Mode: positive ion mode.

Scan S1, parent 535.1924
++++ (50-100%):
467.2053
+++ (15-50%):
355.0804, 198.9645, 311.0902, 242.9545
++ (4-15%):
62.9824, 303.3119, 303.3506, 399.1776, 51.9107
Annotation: Not annotated. RT = 13.9 min

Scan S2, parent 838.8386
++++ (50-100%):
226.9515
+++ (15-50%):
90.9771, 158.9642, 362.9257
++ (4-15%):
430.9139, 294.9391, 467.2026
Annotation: No annotation. RT = 13.9 min

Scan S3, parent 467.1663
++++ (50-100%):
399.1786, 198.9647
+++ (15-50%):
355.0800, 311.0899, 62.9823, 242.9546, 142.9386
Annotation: Unassigned. RT = 13.7 min

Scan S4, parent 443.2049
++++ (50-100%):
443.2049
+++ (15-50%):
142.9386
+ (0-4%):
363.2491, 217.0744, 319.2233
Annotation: No annotation. RT = 13.8 min

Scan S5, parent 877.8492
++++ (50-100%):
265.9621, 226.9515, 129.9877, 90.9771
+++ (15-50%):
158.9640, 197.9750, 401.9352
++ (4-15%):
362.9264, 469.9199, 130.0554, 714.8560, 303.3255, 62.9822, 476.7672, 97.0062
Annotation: No confident match or formula. RT = 13.9 min

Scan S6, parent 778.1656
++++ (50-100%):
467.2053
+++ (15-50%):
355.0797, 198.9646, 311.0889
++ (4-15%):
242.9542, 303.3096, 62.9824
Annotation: Unknown. RT = 13.8 min

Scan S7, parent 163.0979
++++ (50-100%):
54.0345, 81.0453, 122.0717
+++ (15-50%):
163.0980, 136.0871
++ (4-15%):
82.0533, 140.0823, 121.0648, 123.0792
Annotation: The ion is C8H11N4+. Confidence 1.00. RT = 14.1 min.
Assigned peaks: 54.0345 C3H4N+; 81.0453 C4H5N2+; 122.0717 C6H8N3+; 136.0871 C7H10N3+; 163.0980 C8H11N4+ (precursor)

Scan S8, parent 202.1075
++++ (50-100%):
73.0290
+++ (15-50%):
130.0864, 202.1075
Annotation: The ion is C9H16NO4+. Confidence 0.99. RT = 13.7 min.
Assigned peaks: 73.0290 C3H5O2+; 130.0864 C6H12NO2+; 202.1075 C9H16NO4+ (precursor)

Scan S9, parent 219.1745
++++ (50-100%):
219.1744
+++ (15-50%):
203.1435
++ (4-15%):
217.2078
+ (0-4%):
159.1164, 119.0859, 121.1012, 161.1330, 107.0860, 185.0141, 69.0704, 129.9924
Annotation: The ion is C15H23O+. Confidence 1.00. RT = 14.0 min.
Assigned peaks: 69.0704 C5H9+; 107.0860 C8H11+; 119.0859 C9H11+; 121.1012 C9H13+; 159.1164 C12H15+; 161.1330 C12H17+; 203.1435 C14H19O+; 219.1744 C15H23O+ (precursor)

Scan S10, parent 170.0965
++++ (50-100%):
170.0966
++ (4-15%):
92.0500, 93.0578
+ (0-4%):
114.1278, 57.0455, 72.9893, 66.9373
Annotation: The ion is C12H12N+. Likely class: Benzene and substituted derivatives. Confidence 1.00. RT = 13.6 min.
Assigned peaks: 92.0500 C6H6N+; 93.0578 C6H7N+•; 170.0966 C12H12N+ (precursor)

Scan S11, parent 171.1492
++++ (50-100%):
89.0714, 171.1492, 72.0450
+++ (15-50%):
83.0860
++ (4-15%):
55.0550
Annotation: C9H19N2O+; most likely C9H18N2O as [M+H]+. No structure assigned. Confidence 0.91. RT = 14.1 min.
Assigned peaks: 55.0550 C4H7+; 72.0450 C3H6NO+; 83.0860 C6H11+; 89.0714 C3H9N2O+; 171.1492 C9H19N2O+ (precursor)
Structure candidates for C9H18N2O [M+H]+, most likely first: 3-Cyclohexyl-1,1-dimethylurea, CN(C)C(=O)NC1CCCCC1: 0.14; something else: 0.86

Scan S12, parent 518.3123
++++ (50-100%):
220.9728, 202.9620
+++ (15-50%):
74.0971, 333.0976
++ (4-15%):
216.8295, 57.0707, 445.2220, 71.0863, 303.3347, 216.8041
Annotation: No confident match or formula. RT = 13.9 min

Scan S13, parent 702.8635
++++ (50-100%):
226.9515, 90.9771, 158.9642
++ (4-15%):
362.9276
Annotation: Unassigned. RT = 13.9 min

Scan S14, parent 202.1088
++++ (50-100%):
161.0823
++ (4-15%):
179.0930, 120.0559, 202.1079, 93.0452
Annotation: The ion is C10H12N5+. Confidence 0.99. RT = 14.1 min.
Assigned peaks: 93.0452 C5H5N2+; 120.0559 C6H6N3+; 161.0823 C8H9N4+; 202.1079 C10H12N5+ (precursor)

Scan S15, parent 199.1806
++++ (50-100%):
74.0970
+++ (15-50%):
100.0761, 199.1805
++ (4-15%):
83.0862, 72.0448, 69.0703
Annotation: C11H23N2O+; most likely C11H22N2O as [M+H]+. No structure assigned. Confidence 0.96. RT = 14.1 min.
Assigned peaks: 69.0703 C5H9+; 72.0448 C3H6NO+; 74.0970 C4H12N+; 83.0862 C6H11+; 100.0761 C5H10NO+; 199.1805 C11H23N2O+ (precursor)
Structure candidates for C11H22N2O [M+H]+, most likely first: 3-cyclohexyl-1,1-diethylurea, CCN(CC)C(=O)NC1CCCCC1: 0.20; something else: 0.80

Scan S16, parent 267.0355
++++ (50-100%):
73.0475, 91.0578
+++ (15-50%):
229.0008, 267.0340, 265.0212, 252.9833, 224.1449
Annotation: No annotation. RT = 14.1 min

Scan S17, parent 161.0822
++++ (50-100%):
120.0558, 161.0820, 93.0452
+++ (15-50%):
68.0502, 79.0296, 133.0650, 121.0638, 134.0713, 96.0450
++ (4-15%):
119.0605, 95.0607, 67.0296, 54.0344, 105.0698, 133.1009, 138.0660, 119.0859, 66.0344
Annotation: The ion is C8H9N4+. Confidence 1.00. RT = 14.1 min.
Assigned peaks: 54.0344 C3H4N+; 66.0344 C4H4N+; 67.0296 C3H3N2+; 68.0502 C4H6N+; 79.0296 C4H3N2+; 93.0452 C5H5N2+; 95.0607 C5H7N2+; 119.0605 C7H7N2+; 120.0558 C6H6N3+; 121.0638 C6H7N3+•; 134.0713 C7H8N3+; 161.0820 C8H9N4+ (precursor)

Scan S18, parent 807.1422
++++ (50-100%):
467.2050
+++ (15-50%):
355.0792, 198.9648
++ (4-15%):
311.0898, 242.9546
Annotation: Unassigned. RT = 13.8 min

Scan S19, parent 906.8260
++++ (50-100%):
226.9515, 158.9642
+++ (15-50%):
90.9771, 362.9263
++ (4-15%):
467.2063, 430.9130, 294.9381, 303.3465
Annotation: Unknown. RT = 13.8 min

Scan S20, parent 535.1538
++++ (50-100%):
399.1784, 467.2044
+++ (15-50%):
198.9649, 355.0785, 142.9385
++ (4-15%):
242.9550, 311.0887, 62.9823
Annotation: Unknown. RT = 13.7 min

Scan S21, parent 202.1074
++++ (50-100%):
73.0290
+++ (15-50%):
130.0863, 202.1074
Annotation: The ion is C9H16NO4+. Likely class: Carboxylic acids and derivatives. Confidence 0.99. RT = 13.8 min.
Assigned peaks: 73.0290 C3H5O2+; 130.0863 C6H12NO2+; 202.1074 C9H16NO4+ (precursor)

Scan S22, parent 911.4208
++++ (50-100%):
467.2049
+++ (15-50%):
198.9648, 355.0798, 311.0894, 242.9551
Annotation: No confident match or formula. RT = 13.8 min

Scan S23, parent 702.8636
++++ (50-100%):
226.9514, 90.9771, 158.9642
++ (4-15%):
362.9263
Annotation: No annotation. RT = 13.7 min

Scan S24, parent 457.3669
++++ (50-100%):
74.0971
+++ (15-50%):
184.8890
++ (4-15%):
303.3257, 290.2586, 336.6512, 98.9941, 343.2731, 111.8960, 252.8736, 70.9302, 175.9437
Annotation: No annotation. RT = 13.7 min

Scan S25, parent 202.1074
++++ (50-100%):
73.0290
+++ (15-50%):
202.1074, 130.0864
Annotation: The ion is C9H16NO4+. Confidence 0.99. RT = 13.8 min.
Assigned peaks: 73.0290 C3H5O2+; 130.0864 C6H12NO2+; 202.1074 C9H16NO4+ (precursor)

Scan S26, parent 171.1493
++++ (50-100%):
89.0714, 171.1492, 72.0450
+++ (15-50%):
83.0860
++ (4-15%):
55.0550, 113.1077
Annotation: C9H19N2O+; most likely C9H18N2O as [M+H]+. No structure assigned. Confidence 0.91. RT = 14.0 min.
Assigned peaks: 55.0550 C4H7+; 72.0450 C3H6NO+; 83.0860 C6H11+; 89.0714 C3H9N2O+; 113.1077 C6H13N2+; 171.1492 C9H19N2O+ (precursor)
Structure candidates for C9H18N2O [M+H]+, most likely first: 3-Cyclohexyl-1,1-dimethylurea, CN(C)C(=O)NC1CCCCC1: 0.14; something else: 0.86

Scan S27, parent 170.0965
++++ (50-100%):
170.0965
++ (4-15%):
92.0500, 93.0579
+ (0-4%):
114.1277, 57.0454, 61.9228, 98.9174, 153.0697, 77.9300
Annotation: The ion is C12H12N+. Confidence 1.00. RT = 13.7 min.
Assigned peaks: 92.0500 C6H6N+; 93.0579 C6H7N+•; 153.0697 C12H9+; 170.0965 C12H12N+ (precursor)

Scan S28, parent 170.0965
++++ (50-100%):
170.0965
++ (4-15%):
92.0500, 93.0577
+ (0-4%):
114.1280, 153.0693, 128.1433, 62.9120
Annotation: The ion is C12H12N+. Confidence 1.00. RT = 13.8 min.
Assigned peaks: 92.0500 C6H6N+; 93.0577 C6H7N+•; 170.0965 C12H12N+ (precursor)

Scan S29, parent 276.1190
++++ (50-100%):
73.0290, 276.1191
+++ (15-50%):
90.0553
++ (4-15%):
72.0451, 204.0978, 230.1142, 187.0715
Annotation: The ion is C10H18N3O6+. Confidence 0.96. RT = 13.9 min.
Assigned peaks: 72.0451 C3H6NO+; 73.0290 C3H5O2+; 90.0553 C3H8NO2+; 187.0715 C7H11N2O4+; 204.0978 C7H14N3O4+; 230.1142 C9H16N3O4+; 276.1191 C10H18N3O6+ (precursor)

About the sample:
Mass spectrometer: Q Exactive HF
Run type: blank
Method: LC-MS/MS positive mode, Q Exactive HF
Project: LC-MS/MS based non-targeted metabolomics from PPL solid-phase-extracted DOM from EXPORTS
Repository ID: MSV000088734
